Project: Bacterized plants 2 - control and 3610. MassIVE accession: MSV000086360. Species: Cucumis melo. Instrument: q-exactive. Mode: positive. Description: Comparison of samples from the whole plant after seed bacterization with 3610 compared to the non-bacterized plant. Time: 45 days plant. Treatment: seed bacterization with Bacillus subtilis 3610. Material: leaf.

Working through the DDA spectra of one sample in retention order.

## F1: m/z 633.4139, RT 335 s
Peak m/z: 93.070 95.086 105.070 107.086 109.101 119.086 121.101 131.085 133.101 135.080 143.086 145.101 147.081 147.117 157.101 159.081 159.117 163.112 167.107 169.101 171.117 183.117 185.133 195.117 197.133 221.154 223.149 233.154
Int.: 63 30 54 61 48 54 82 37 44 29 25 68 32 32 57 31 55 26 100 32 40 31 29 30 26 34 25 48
ion: [C7H9+] [C7H11+] [C8H9+] [C8H11+] [C8H13+] [C9H11+] [C9H13+] [C10H11+] [C10H13+] [C9H11O+] [C11H11+] [C11H13+] [C10H11O+] [C11H15+] [C12H13+] [C11H11O+] [C12H15+] [C11H15O+] [C10H15O2+] [C13H13+] [C13H15+] [C14H15+] [C14H17+] [C15H15+] [C15H17+] [C14H21O2+] [C17H19+] [C15H21O2+]
What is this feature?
Ion formula probably C40H57O6+. Confidence 0.64.

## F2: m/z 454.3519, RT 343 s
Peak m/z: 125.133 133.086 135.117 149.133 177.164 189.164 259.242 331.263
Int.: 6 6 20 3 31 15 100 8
ion: [C9H17+] - [C10H15+] - [C13H21+] [C14H21+] [C19H31+] -
What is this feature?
Likely formula C26H44O5 ([M+NH4]+, ion C26H48NO5+). Likely class: Prenol lipids. Confidence 0.96.
Structure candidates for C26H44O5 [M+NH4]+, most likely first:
12% CC(C)C1=CC2CCC3C(C)(C(=O)OCCOCCOCCO)CCCC3(C)C2CC1 (in silico)
88% none of these

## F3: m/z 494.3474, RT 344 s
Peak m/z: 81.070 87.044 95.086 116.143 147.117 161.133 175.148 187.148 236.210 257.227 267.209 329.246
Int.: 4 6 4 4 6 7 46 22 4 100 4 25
ion: [C6H9+] [C4H7O2+] - - [C11H15+] [C12H17+] [C13H19+] [C14H19+] - [C19H29+] - [C22H33O2+]
Identity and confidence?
Precursor ion composition C28H48NO6+; no structure assigned.

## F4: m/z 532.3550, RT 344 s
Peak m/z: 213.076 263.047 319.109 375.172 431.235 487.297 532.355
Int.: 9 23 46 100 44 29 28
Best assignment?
Unknown.

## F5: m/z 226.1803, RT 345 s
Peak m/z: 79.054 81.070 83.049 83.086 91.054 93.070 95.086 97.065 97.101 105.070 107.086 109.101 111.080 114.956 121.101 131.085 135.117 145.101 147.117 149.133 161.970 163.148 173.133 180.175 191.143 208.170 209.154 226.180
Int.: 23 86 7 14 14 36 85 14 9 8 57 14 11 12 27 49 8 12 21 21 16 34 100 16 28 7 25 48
ion: [C6H7+] [C6H9+] [C5H7O+] [C6H11+] [C7H7+] [C7H9+] [C7H11+] [C6H9O+] [C7H13+] [C8H9+] [C8H11+] [C8H13+] [C7H11O+] - [C9H13+] [C10H11+] [C10H15+] [C11H13+] [C11H15+] [C11H17+] - [C12H19+] [C13H17+] [C12H22N+] [C13H19O+] [C13H22NO+] [C13H21O2+] [C13H24NO2+ (precursor)]
Which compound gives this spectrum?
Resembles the [M+H-H2O]+ spectrum of Brassylic acid (O=C(O)CCCCCCCCCCCC(=O)O, m/z 227.1642); the precursor differs by +HN -O. That gives C13H24NO2+. Most simply O replaced by NH (such as acid to amide), position undetermined. The scaffold is a hypothesis.
